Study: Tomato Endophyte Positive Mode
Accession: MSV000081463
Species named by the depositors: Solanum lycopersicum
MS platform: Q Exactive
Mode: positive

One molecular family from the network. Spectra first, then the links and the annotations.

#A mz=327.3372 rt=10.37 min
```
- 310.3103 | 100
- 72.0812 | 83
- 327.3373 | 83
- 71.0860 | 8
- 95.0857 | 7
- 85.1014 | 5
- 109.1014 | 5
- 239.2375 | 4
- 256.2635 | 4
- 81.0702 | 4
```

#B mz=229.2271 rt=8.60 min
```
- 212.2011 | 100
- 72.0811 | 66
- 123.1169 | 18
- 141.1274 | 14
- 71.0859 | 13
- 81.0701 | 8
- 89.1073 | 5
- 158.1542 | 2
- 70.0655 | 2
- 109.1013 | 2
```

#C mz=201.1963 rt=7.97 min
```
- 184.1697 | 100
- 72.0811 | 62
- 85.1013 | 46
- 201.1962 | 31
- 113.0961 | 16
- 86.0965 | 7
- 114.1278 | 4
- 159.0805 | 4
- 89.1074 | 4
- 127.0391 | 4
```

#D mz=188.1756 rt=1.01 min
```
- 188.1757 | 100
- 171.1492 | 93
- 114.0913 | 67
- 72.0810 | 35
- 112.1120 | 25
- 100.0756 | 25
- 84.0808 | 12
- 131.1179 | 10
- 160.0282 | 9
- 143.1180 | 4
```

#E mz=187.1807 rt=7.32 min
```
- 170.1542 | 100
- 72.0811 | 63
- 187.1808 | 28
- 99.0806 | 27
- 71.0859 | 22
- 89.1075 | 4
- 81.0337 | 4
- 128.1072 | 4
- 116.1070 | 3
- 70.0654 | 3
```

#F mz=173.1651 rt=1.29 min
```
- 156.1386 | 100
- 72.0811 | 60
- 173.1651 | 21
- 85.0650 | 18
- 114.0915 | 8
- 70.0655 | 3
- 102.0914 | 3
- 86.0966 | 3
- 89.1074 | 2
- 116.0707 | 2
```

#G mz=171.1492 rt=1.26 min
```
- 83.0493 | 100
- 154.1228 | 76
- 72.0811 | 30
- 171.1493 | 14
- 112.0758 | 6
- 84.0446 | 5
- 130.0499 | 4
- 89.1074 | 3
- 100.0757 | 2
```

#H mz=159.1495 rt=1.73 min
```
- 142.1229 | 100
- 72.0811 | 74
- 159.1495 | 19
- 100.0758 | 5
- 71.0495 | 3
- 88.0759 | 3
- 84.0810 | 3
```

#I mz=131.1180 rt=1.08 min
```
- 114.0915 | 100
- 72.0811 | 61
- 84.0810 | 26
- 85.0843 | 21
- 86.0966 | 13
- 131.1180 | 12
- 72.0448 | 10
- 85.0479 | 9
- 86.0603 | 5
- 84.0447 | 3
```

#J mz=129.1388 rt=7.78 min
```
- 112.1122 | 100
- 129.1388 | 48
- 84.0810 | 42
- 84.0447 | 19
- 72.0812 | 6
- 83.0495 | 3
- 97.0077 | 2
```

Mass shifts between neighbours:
E - F: 14.0156 (+CH2)
B - E: 42.0464 (+C3H6)
C - E: 14.0156 (+CH2)
E - H: 28.0312 (+C2H4)
A - E: 140.1565 (+C10H20)
F - G: 2.0158 (+H2)
F - I: 42.0471 (+C3H6)
D - F: 15.0105 (+HN)
F - J: 44.0263 (+C2H4O)

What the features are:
E: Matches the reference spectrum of putrescine-C6:0. Formula C10H22N2O, ion [M+H]+, structure CCCCCC(=O)NCCCCN.
F: Ion C9H21N2O+, likely [M+H]+ of C9H20N2O; structure open. Likely class: Carboximidic acids and derivatives.
B: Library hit: CCCCCCCCC(=O)NCCCCN; C13H28N2O; [M+H]+.
C: Ion C11H25N2O+, likely [M+H]+ of C11H24N2O; structure open. Likely class: Carboximidic acids and derivatives.
H: Fragments: 142.1229 C8H16NO+, 100.0758 C5H10NO+, 72.0811 C4H10N+. Ion C8H19N2O+, likely [M+H]+ of C8H18N2O; structure open. Likely class: Carboximidic acids and derivatives. Confidence 0.98.
A: Losses: H3N (ammonia) to 310.3103. [M+H]+ of palmitoylputrescine (C20H42N2O); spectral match. CCCCCCCCCCCCCCCC(=O)NCCCCN Branching and double-bond position are not determined by this spectrum. Compound class: Lipids and lipid-like molecules > Fatty Acyls.
G: Ion C9H19N2O+, likely [M+H]+ of C9H18N2O; structure open.
I: [M+H]+ of C6H14N2O. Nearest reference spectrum N-acetylputrescine, CC(=O)NCCCCN; the fit is partial, so an isomer is as likely.
D: [M+H]+ of N8-Acetylspermidine (C9H21N3O); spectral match. CC(O)=NCCCCNCCCN Alternative with the same formula: N1-Acetylspermidine (CC(=O)NCCCNCCCCN). Class: Organic acids and derivatives > Carboximidic acids and derivatives.
J: Peaks explained: 112.1122 C7H14N+, 84.0810 C5H10N+. The ion is C7H17N2+. Possibly formed in the source. Confidence 1.00.
